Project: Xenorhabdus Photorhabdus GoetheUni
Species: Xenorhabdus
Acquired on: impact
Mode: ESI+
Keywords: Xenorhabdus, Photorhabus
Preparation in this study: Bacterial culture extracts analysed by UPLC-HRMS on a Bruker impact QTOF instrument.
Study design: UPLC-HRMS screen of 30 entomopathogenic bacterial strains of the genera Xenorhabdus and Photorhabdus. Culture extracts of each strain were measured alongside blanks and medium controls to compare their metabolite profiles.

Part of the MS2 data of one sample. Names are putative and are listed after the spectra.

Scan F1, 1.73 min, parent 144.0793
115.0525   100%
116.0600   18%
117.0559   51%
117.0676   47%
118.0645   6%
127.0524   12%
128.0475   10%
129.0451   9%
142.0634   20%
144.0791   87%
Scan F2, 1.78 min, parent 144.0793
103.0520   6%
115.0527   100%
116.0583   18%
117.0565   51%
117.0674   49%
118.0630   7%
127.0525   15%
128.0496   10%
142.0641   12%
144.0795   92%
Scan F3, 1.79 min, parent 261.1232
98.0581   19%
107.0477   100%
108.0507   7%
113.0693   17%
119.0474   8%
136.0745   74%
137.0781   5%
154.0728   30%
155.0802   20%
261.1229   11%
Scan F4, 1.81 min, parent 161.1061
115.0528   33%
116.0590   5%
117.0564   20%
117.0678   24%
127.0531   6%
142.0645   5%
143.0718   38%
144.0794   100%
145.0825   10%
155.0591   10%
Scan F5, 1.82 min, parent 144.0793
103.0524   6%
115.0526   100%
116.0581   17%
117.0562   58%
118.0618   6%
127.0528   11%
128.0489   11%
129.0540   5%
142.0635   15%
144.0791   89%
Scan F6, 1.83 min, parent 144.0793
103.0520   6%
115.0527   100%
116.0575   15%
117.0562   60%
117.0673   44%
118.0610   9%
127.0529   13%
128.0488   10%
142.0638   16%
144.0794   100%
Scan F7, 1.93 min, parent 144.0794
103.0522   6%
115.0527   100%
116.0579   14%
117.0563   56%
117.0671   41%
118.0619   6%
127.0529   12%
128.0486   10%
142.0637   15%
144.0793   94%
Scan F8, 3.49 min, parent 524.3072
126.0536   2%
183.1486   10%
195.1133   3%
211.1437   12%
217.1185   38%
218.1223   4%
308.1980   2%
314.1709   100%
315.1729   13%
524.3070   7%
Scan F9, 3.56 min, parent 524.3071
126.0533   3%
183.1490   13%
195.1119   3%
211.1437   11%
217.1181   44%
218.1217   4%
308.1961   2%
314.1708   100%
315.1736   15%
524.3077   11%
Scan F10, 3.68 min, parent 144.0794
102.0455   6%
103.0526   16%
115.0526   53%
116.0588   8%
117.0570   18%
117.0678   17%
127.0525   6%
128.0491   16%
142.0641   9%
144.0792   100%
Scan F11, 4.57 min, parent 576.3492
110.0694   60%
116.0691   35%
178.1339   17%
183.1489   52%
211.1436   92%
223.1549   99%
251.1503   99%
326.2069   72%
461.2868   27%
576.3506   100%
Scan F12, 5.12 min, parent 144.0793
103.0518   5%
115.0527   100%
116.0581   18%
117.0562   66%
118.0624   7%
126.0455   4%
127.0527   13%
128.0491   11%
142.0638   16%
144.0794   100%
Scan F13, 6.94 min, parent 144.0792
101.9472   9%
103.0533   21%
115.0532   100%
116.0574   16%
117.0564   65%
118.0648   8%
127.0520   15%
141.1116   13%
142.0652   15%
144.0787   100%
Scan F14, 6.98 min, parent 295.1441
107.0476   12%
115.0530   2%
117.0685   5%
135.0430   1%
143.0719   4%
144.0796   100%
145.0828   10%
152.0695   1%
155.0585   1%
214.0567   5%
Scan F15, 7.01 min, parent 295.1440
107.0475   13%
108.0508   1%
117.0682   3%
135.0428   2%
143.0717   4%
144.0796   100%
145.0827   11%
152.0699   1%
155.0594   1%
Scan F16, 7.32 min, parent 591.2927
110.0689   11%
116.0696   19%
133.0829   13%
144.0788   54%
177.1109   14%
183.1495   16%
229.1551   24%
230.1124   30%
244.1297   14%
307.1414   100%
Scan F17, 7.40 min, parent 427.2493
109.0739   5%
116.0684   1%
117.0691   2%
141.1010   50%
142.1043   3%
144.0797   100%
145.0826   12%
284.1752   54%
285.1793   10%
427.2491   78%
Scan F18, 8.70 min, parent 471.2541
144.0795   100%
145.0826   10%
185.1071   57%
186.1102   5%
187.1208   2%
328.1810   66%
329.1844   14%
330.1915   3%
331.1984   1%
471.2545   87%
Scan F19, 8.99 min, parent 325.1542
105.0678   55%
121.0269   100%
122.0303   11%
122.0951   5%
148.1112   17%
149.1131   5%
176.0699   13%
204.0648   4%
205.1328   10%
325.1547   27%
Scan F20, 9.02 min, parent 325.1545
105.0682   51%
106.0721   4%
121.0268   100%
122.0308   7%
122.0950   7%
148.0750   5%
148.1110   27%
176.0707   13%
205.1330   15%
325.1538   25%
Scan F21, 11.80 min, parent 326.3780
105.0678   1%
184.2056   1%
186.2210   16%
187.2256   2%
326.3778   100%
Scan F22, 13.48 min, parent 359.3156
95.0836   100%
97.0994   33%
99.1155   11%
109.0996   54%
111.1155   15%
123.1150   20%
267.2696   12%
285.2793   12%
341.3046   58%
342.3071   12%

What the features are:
F1 (144.0793): Composition C10H10N+; not identified further. Likely class: Indoles and derivatives.
Fragment ions: 115.0525 C9H7+ (CH3N lost); 117.0676 C9H9+ (HCN lost); 118.0645 C8H8N+ (C2H2 lost); 127.0524 C10H7+ (NH3 lost); 128.0475 C9H6N+ (CH4 lost); 144.0791 C10H10N+ precursor
F2 (144.0793): Composition C10H10N+; not identified further. Likely class: Indoles and derivatives.
Fragment ions: 103.0520 C8H7+ (C2H3N lost); 115.0527 C9H7+ (CH3N lost); 117.0674 C9H9+ (HCN lost); 118.0630 C8H8N+ (C2H2 lost); 127.0525 C10H7+ (NH3 lost); 128.0496 C9H6N+ (CH4 lost); 144.0795 C10H10N+ precursor
F3 (261.1232): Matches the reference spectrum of cyclo(tyrosyl-prolyl). Formula C14H16N2O3, ion [M+H]+, structure N12CCCC1C(=O)NC(Cc1ccc(O)cc1)C2=O. Class: Organic acids and derivatives > Carboxylic acids and derivatives.
Fragment ions: 98.0581 C5H8NO+; 107.0477 C7H7O+ hydroxybenzyl; 113.0693 C5H9N2O+; 119.0474 C8H7O+; 136.0745 C8H10NO+ tyrosine immonium; 155.0802 C7H11N2O2+ (*C1NC(=O)C2CCCN2C1=O); 261.1229 C14H17N2O3+ precursor
F4 (161.1061): C10H13N2+; most likely C10H12N2 as [M+H]+. No structure assigned. Likely class: Indoles and derivatives.
Fragment ions: 115.0528 C9H7+ (CH6N2 lost); 117.0678 C9H9+ (CH4N2 lost); 144.0794 C10H10N+ (NH3 lost)
Possible structures for C10H12N2 [M+H]+ (probability): Tryptamine, NCCc1c[nH]c2ccccc12 (41%); other (59%)
F5 (144.0793): Composition C10H10N+; not identified further. Likely class: Indoles and derivatives.
Fragment ions: 103.0524 C8H7+ (C2H3N lost); 115.0526 C9H7+ (CH3N lost); 127.0528 C10H7+ (NH3 lost); 128.0489 C9H6N+ (CH4 lost); 144.0791 C10H10N+ precursor
F6 (144.0793): Composition C10H10N+; not identified further. Likely class: Indoles and derivatives.
Fragment ions: 103.0520 C8H7+ (C2H3N lost); 115.0527 C9H7+ (CH3N lost); 117.0673 C9H9+ (HCN lost); 127.0529 C10H7+ (NH3 lost); 128.0488 C9H6N+ (CH4 lost); 144.0794 C10H10N+ precursor
F7 (144.0794): Composition C10H10N+; not identified further. Likely class: Indoles and derivatives.
Fragment ions: 103.0522 C8H7+ (C2H3N lost); 115.0527 C9H7+ (CH3N lost); 117.0671 C9H9+ (HCN lost); 127.0529 C10H7+ (NH3 lost); 128.0486 C9H6N+ (CH4 lost); 144.0793 C10H10N+ precursor
F8 (524.3072): C25H42N5O7+; most likely C25H41N5O7 as [M+H]+. No structure assigned. Likely class: Polypeptides.
Fragment ions: 183.1486 C10H19N2O+; 524.3070 C25H42N5O7+ precursor
Possible structures for C25H41N5O7 [M+H]+ (probability): CCC(C)C(NC(=O)C1CCCN1)C(=O)N1CCCC1C(=O)N1CCCC1C(=O)NC(C(=O)O)C(C)O (in silico) (16%); CC(C)CC(NC(=O)C1CCCN1)C(=O)N1CCCC1C(=O)N1CCCC1C(=O)NC(C(=O)O)C(C)O (in silico) (8%); other (76%)
F9 (524.3071): C25H42N5O7+; most likely C25H41N5O7 as [M+H]+. No structure assigned. Likely class: Polypeptides.
Fragment ions: 183.1490 C10H19N2O+; 524.3077 C25H42N5O7+ precursor
Possible structures for C25H41N5O7 [M+H]+ (probability): CCC(C)C(NC(=O)C1CCCN1)C(=O)N1CCCC1C(=O)N1CCCC1C(=O)NC(C(=O)O)C(C)O (in silico) (16%); CC(C)CC(NC(=O)C1CCCN1)C(=O)N1CCCC1C(=O)N1CCCC1C(=O)NC(C(=O)O)C(C)O (in silico) (8%); other (76%)
F10 (144.0794): Composition C10H10N+; not identified further. Likely class: Indoles and derivatives.
Fragment ions: 103.0526 C8H7+ (C2H3N lost); 115.0526 C9H7+ (CH3N lost); 117.0678 C9H9+ (HCN lost); 127.0525 C10H7+ (NH3 lost); 128.0491 C9H6N+ (CH4 lost); 144.0792 C10H10N+ precursor
F11 (576.3492): C28H46N7O6+; most likely C28H45N7O6 as [M+H]+. No structure assigned. Likely class: Polypeptides.
Fragment ions: 110.0694 C5H8N3+; 116.0691 C5H10NO2+; 183.1489 C10H19N2O+; 211.1436 C11H19N2O2+; 576.3506 C28H46N7O6+ precursor
Possible structures for C28H45N7O6 [M+H]+ (probability): CC(C)CC(NC(=O)C1CCCN1C(=O)C(CC(C)C)NC(=O)C(N)Cc1cnc[nH]1)C(=O)N1CCCC1C(=O)O (13%); CCC(C)C(NC(=O)C1CCCN1C(=O)C(NC(=O)C(N)Cc1cnc[nH]1)C(C)CC)C(=O)N1CCCC1C(=O)O (in silico) (4%); CCC(C)C(NC(=O)C(N)Cc1cnc[nH]1)C(=O)N1CCCC1C(=O)NC(CC(C)C)C(=O)N1CCCC1C(=O)O (in silico) (3%); other (80%)
F12 (144.0793): Composition C10H10N+; not identified further. Likely class: Indoles and derivatives.
Fragment ions: 103.0518 C8H7+ (C2H3N lost); 115.0527 C9H7+ (CH3N lost); 127.0527 C10H7+ (NH3 lost); 128.0491 C9H6N+ (CH4 lost); 144.0794 C10H10N+ precursor
F13 (144.0792): Composition C10H10N+; not identified further. Likely class: Indoles and derivatives.
Fragment ions: 103.0533 C8H7+ (C2H3N lost); 115.0532 C9H7+ (CH3N lost); 118.0648 C8H8N+ (C2H2 lost); 127.0520 C10H7+ (NH3 lost); 144.0787 C10H10N+ precursor
F14 (295.1441): C18H19N2O2+; most likely C18H18N2O2 as [M+H]+. No structure assigned. Likely class: Indoles and derivatives.
Fragment ions: 107.0476 C7H7O+; 117.0685 C9H9+; 144.0796 C10H10N+
Possible structures for C18H18N2O2 [M+H]+ (probability): O=C(Cc1ccccc1O)NCCc1c[nH]c2ccccc12 (in silico) (18%); other (82%)
F15 (295.1440): C18H19N2O2+; most likely C18H18N2O2 as [M+H]+. No structure assigned. Likely class: Indoles and derivatives.
Fragment ions: 107.0475 C7H7O+; 144.0796 C10H10N+
Possible structures for C18H18N2O2 [M+H]+ (probability): O=C(Cc1ccccc1O)NCCc1c[nH]c2ccccc12 (in silico) (18%); other (82%)
F16 (591.2927): No annotation.
F17 (427.2493): Unassigned.
F18 (471.2541): No confident match or formula.
F19 (325.1542): C19H21N2O3+; most likely C19H20N2O3 as [M+H]+. No structure assigned. Likely class: Carboxylic acids and derivatives.
Fragment ions: 105.0678 C8H9+; 121.0269 C7H5O2+; 122.0951 C8H12N+; 148.1112 C10H14N+; 176.0699 C10H10NO2+; 204.0648 C11H10NO3+; 205.1328 C12H17N2O+; 325.1547 C19H21N2O3+ precursor
Possible structures for C19H20N2O3 [M+H]+ (probability): CC1OC(c2ccccc2O)=NC1C(=O)NCCc1ccccc1 (50%); other (50%)
F20 (325.1545): C19H21N2O3+; most likely C19H20N2O3 as [M+H]+. No structure assigned. Likely class: Carboxylic acids and derivatives.
Fragment ions: 105.0682 C8H9+; 121.0268 C7H5O2+; 122.0950 C8H12N+; 148.0750 C9H10NO+; 148.1110 C10H14N+; 176.0707 C10H10NO2+; 205.1330 C12H17N2O+; 325.1538 C19H21N2O3+ precursor
Possible structures for C19H20N2O3 [M+H]+ (probability): CC1OC(c2ccccc2O)=NC1C(=O)NCCc1ccccc1 (50%); other (50%)
F21 (326.3780): Didecyl-dimethylammonium, CCCCCCCCCC[N+](C)(C)CCCCCCCCCC or a close isomer (C22H48N, [M]+). Likely class: Organonitrogen compounds.
Fragment ions: 184.2056 C12H26N+; 186.2210 C12H28N+; 326.3778 C22H48N+ precursor
Possible structures for C22H48N [M]+ (probability): Didecyl-dimethylammonium, CCCCCCCCCC[N+](C)(C)CCCCCCCCCC (96%); other (4%)
F22 (359.3156): Lipid MG 18:0 (C21H42O4, [M+H]+); chains and positions are not fixed.
Fragment ions: 95.0836 C7H11+; 97.0994 C7H13+; 99.1155 C7H15+; 109.0996 C8H13+; 111.1155 C8H15+; 123.1150 C9H15+; 285.2793 C18H37O2+ (C3H6O2 lost); 341.3046 C21H41O3+ (H2O lost)
